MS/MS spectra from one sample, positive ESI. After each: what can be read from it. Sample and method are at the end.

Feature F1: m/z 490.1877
strong (>30%): 264.1198 292.1139 310.1282 [C15H20NO6+ loss of C6H12O6]
medium (5-30%): 97.0277 [C5H5O2+] 120.0822 127.0396 [C6H7O3+] 132.0794 153.0391 [C4H9O6+] 161.0677 166.0862 [C9H12NO2+] 178.0880 198.0898 244.0993 246.1171 247.1133 265.1238 311.1322 472.1714
Call: Ion C21H32NO12+, likely [M+H]+ of C21H31NO12; structure open. Likely class: Carboxylic acids and derivatives. Estimated probability 0.95. Eluted at 1.1 min.
Chance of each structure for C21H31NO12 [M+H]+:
  O=C(O)C(Cc1ccccc1)NCC1(O)OCC(O)C(OC2OC(CO)C(O)C(O)C2O)C1O 0.24
  O=C(O)C(Cc1ccccc1)NCC1(O)OC(CO)C(OC2OC(CO)C(O)C(O)C2O)C1O (in silico) 0.06
  other 0.70

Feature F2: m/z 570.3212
strong (>30%): 169.1332 [C9H17N2O+] 197.1266 [C8H15N5O+•]
medium (5-30%): 86.0994 129.1010 147.0762 [C5H11N2O3+] 170.1348 198.1319 213.1532 227.0645 228.1345 [C10H18N3O3+] 244.0911 261.1190 [C9H17N4O5+] 310.2106 357.1733 [C10H25N6O8+] 374.2045 [C15H28N5O6+ loss of C10H16N2O2] 424.2478 425.2424 570.3266 [C25H44N7O8+ (precursor)]
Call: Ion C25H44N7O8+, likely [M+H]+ of C25H43N7O8; structure open. Likely class: Polypeptides. Estimated probability 0.95. Eluted at 2.7 min.

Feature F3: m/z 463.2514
strong (>30%): 120.0815 [C8H10N+] 183.1487 [C10H19N2O+] 217.1321
medium (5-30%): 86.0973 [C5H12N+] 110.0699 121.0834 129.1026 [C6H13N2O+] 136.0753 [C8H10NO+] 173.1284 [C8H17N2O2+] 201.1179 201.1388 [C13H17N2+] 211.1431 218.1333 235.1031 [C7H15N4O5+] 245.1262 246.1301 253.1149 [C7H17N4O6+] 350.1680
Call: Ion C23H35N4O6+, likely [M+H]+ of C23H34N4O6; structure open. Likely class: Polypeptides. Estimated probability 0.96. Eluted at 3.5 min.
Chance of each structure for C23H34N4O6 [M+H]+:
  CC(C)CC(N)C(=O)N1CCCC1C(=O)NC(Cc1ccccc1)C(=O)NC(CO)C(=O)O (in silico) 0.11
  CCC(C)C(N)C(=O)N1CCCC1C(=O)NC(Cc1ccccc1)C(=O)NC(CO)C(=O)O (in silico) 0.07
  CCC(C)C(NC(=O)C1CCCN1C(=O)C(N)Cc1ccccc1)C(=O)NC(CO)C(=O)O 0.03
  other 0.79

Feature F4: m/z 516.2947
strong (>30%): 126.0224 [C2H8NO3S+] 159.1170 [C12H15+] 208.0635 [C7H14NO4S+] 337.2504 462.2641
medium (5-30%): 147.1185 161.1305 173.1350 177.1280 [C12H17O+] 189.1266 199.1475 [C15H19+] 213.1622 300.1241 319.2410 [C24H31+ loss of C2H15NO7S] 338.2553 355.2602 463.2730 [C23H43O7S+ loss of C3H3N] 480.2843
Call: Ion C26H46NO7S+, likely [M+H]+ of C26H45NO7S; structure open. Likely class: Steroids and steroid derivatives. Estimated probability 0.97. Eluted at 4.3 min.
Chance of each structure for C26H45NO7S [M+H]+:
  taurohyocholic acid, CC(CCC(=O)NCCS(=O)(=O)O)C1CCC2C3C(O)C(O)C4CC(O)CCC4(C)C3CCC12C 0.30
  CC(CCC(=O)NCCS(=O)(=O)O)C1CCC2C3(O)CCC4CC(O)CCC4(C)C3CC(O)C12C 0.05
  CC(CCC(=O)NCCS(=O)(=O)O)C1CCC2C3CC(O)C4CC(O)CCC4(C)C3CC(O)C12C 0.03
  other 0.62

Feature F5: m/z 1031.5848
strong (>30%): 480.2765 481.2804
medium (5-30%): 462.2652 [C29H36NO4+] 463.2706 482.2770 498.2867 516.2948
weak (<5%): 499.2899
Call: Composition C52H91N2O14S2+; not identified further. Likely class: Steroids and steroid derivatives. Estimated probability 1.00. Eluted at 4.4 min.

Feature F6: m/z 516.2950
strong (>30%): 126.0225 [C2H8NO3S+] 337.2498
medium (5-30%): 133.1018 [C10H13+] 145.1014 [C11H13+] 147.1153 159.1168 [C12H15+] 161.1324 [C12H17+] 175.1101 175.1467 199.1468 208.0625 213.1630 227.1431 [C16H19O+] 319.2411 [C24H31+ loss of C2H15NO7S] 335.2341 355.2618 462.2657 480.2756
Call: Composition C26H46NO7S+; not identified further. Likely class: Steroids and steroid derivatives. Estimated probability 1.00. Eluted at 4.4 min.

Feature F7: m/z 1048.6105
strong (>30%): 480.2754 496.2745 514.2834 536.2660 538.2828
medium (5-30%): 213.1223 462.2696 478.2598 481.2825 497.2719 498.2807 499.2878 515.2913 [C32H39N2O4+] 516.2947 531.3103 1029.5610 1029.6122 1031.5911 [C52H91N2O14S2+ loss of NH3]
Call: Composition C52H94N3O14S2+; not identified further. This ion alone may not settle the call. Estimated probability 0.95. Eluted at 4.4 min.

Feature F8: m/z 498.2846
strong (>30%): 126.0230 [C2H8NO3S+]
medium (5-30%): 105.0719 131.0856 [C10H11+] 133.1008 [C10H13+] 147.1146 163.1077 175.1479 [C13H19+] 189.1625 195.1144 213.1573 227.1410 227.1833 [C14H27S+] 257.1892 [C18H25O+] 317.2216 319.2366 337.2547 355.2655 [C21H39O2S+ loss of C5H5NO4] 462.2666 [C26H40NO4S+ loss of 2 H2O]
Call: Composition C26H44NO6S+; not identified further. Likely class: Steroids and steroid derivatives. Estimated probability 1.00. Eluted at 4.5 min.

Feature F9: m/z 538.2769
strong (>30%): 148.0032
medium (5-30%): 110.0750 141.0197 148.0637 149.9936 200.1072 202.1129 205.0523 209.1289 393.2430 [C21H38NaO3S+ loss of C5H7NO4] 395.2389 411.2442 [C22H37NO4S+•] 413.2114 464.2707 504.2789 518.2656 520.2419 520.2947
Call: Composition C26H45NNaO7S+; not identified further. Likely class: Steroids and steroid derivatives. Estimated probability 0.92. Eluted at 4.6 min.
Chance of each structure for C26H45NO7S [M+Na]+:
  Taurocholic acid, CC(CCC(=O)NCCS(=O)(=O)O)C1CCC2C3C(O)CC4CC(O)CCC4(C)C3CC(O)C12C 0.04
  CC(CCC(=O)NCCS(=O)(=O)O)C1CCC2C3CC(O)C4CC(O)CCC4(C)C3CC(O)C12C 0.04
  taurohyocholic acid, CC(CCC(=O)NCCS(=O)(=O)O)C1CCC2C3C(O)C(O)C4CC(O)CCC4(C)C3CCC12C 0.03
  other 0.89

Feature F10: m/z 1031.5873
strong (>30%): 462.2650 [C29H36NO4+] 463.2693 480.2760 498.2866 516.2979
medium (5-30%): 464.2657 481.2772 482.2773 499.2885 500.2847 517.3008 1031.5922 [C52H91N2O14S2+ (precursor)]
weak (<5%): 337.2516 518.2993
Call: Composition C52H91N2O14S2+; not identified further. Estimated probability 0.94. Eluted at 4.8 min.

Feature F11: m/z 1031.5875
strong (>30%): 462.2647 [C29H36NO4+] 480.2756 498.2853 499.2870 516.2952
medium (5-30%): 463.2668 464.2671 481.2782 482.2770 500.2886 517.2994 1031.5884 [C52H91N2O14S2+ (precursor)]
weak (<5%): 337.2495 [C19H33N2O3+] 518.2993
Call: Composition C52H91N2O14S2+; not identified further. Likely class: Steroids and steroid derivatives. Estimated probability 0.94. Eluted at 4.8 min.

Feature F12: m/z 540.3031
strong (>30%): 184.0726 481.2305
medium (5-30%): 104.1071 [C5H14NO+] 146.9831 482.2347
weak (<5%): 105.1074 335.2555 [C19H36NaO3+] 437.2072 524.2988
Call: Composition C26H48NNaO7P+; not identified further. Likely class: Glycerophospholipids. Estimated probability 0.99. Eluted at 6.2 min.

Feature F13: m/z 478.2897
strong (>30%): 104.1073 [C5H14NO+] 184.0726 [C5H15NO4P+]
medium (5-30%): 86.0971 [C5H12N+] 125.0000 [C2H6O4P+] 337.2721 338.2765
weak (<5%): 185.0739
Call: Composition C23H45NO7P+; not identified further. Likely class: Glycerophospholipids. Estimated probability 1.00. Eluted at 6.3 min.

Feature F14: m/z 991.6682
strong (>30%): 184.0726 [C5H15NO4P+] 496.3387
medium (5-30%): 497.3406 498.3446 518.3174 991.6716 [C48H101N2O14P2+ (precursor)]
weak (<5%): 185.0787 478.3256
Call: Composition C48H101N2O14P2+; not identified further. Likely class: Glycerophospholipids. Estimated probability 0.98. Eluted at 6.5 min.

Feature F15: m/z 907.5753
strong (>30%): 313.2715 454.2910
medium (5-30%): 314.2757 436.2795 455.2935
weak (<5%): 393.2378 [C21H33N2O5+] 437.2846 456.2980
Call: Composition C42H89N2O14P2+; not identified further. Estimated probability 1.00. Eluted at 6.5 min.

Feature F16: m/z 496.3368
strong (>30%): 104.1076 [C5H14NO+] 184.0728 [C5H15NO4P+]
medium (5-30%): 86.0975 [C5H12N+] 125.0001 [C2H6O4P+] 181.0277 185.0757 313.2692
weak (<5%): 186.0786 258.1168 494.3551
Call: lysophosphatidylcholine; LPC 16:0; C24H50NO7P; [M+H]+. Eluted at 7.2 min.

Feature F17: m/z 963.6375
strong (>30%): 341.3023 482.3212
medium (5-30%): 342.3062 464.3107 465.3144 483.3247
weak (<5%): 421.2693 [C23H37N2O5+] 484.3275
Call: Composition C46H97N2O14P2+; not identified further. Likely class: Glycerophospholipids. Estimated probability 0.95. Eluted at 7.2 min.

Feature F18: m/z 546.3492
strong (>30%): 487.2774
medium (5-30%): 104.1077 [C5H14NO+] 146.9817 [C2H5NaO4P+] 341.3036 488.2816 546.3528 [C26H54NNaO7P+ (precursor)]
weak (<5%): 342.3084 489.2833
Call: C26H54NO7P, seen as [M+Na]+: LPC 18:0. Eluted at 7.2 min.

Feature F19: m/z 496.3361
strong (>30%): 184.0733 [C5H15NO4P+]
medium (5-30%): 104.1083 125.0037 185.0756 294.3123 313.2734 [C19H37O3+ loss of C5H14NO4P]
weak (<5%): 129.0678 181.0322 186.0724 227.0573 341.2942 478.3102
Call: lysophosphatidylcholine; LPC 16:0; C24H50NO7P; [M+H]+. Branching and the place of the chain on the backbone are not determined. Eluted at 7.3 min.

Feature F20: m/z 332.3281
strong (>30%): 91.0548 [C7H7+] 240.2680 [C16H34N+ loss of C7H8]
medium (5-30%): 92.0598 241.2704 332.3307 [C23H42N+ (precursor)]
weak (<5%): 93.0758 95.0920 150.1009
Call: Benzyl-dimethyl-tetradecylammonium, CCCCCCCCCCCCCC[N+](C)(C)Cc1ccccc1 or a close isomer (C23H42N, [M]+). Likely class: Benzene and substituted derivatives. Estimated probability 0.95. Eluted at 7.4 min.
Chance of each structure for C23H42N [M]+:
  Benzyl-dimethyl-tetradecylammonium, CCCCCCCCCCCCCC[N+](C)(C)Cc1ccccc1 0.95
  other 0.05

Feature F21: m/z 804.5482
strong (>30%): 184.0730 [C5H15NO4P+] 379.2782
medium (5-30%): 380.2842 413.2249 [C25H34O3P+] 745.4703
weak (<5%): 86.0993 124.9966 146.9809 381.2900 424.2240 445.2681 447.2483 621.4701 622.4848 747.5074
Call: Ion C46H79NO8P+, likely [M+H]+ of C46H78NO8P; structure open. Likely class: Glycerophospholipids. Estimated probability 0.95. Eluted at 8.4 min.

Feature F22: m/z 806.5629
strong (>30%): 184.0724 [C9H12O4+•]
medium (5-30%): 146.9816 185.0772 601.5103 621.4846 [C34H70O7P+ loss of C12H11NO] 623.4944 624.5042 747.4884 748.4935 [C42H71NO8P+ loss of C4H10] 804.5418 806.5621 [C46H81NO8P+ (precursor)]
weak (<5%): 86.0982 622.4812 625.5136 745.4753
Call: Composition C46H81NO8P+; not identified further. Likely class: Glycerophospholipids. Estimated probability 0.97. Eluted at 8.8 min.

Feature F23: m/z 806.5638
strong (>30%): 184.0724 [C9H12O4+•]
medium (5-30%): 146.9817 621.4896 [C41H65O4+ loss of C5H16NO4P] 623.5009 [C34H72O7P+ loss of C12H9NO] 747.4929 748.4885 804.5552 806.5610
weak (<5%): 86.0974 185.0737 622.4901 624.5044 625.5129 745.4748
Call: Composition C46H81NO8P+; not identified further. Likely class: Glycerophospholipids. Estimated probability 0.97. Eluted at 8.9 min.

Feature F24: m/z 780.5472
strong (>30%): 146.9816 [C2H5NaO4P+] 184.0731 597.4838 721.4770 [C39H71NaO8P+ loss of C3H9N] 780.5512 [C42H80NNaO8P+ (precursor)]
medium (5-30%): 86.0978 575.5020 576.5037 598.4875 599.4901 722.4805 723.4862
weak (<5%): 164.9923 [C2H7NaO5P+] 465.2359 577.5111
Call: Composition C42H80NNaO8P+; not identified further. Likely class: Glycerophospholipids. Estimated probability 0.98. Eluted at 8.9 min.

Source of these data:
Sample origin: Mus musculus
Instrument: maXis 4G
Preparation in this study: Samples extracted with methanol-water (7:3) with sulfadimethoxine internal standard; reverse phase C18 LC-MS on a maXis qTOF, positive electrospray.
Sample: extract: methanol-water (7:3); treatment: vehicle; material: stomach
Data set: Bile acids gavage experiment
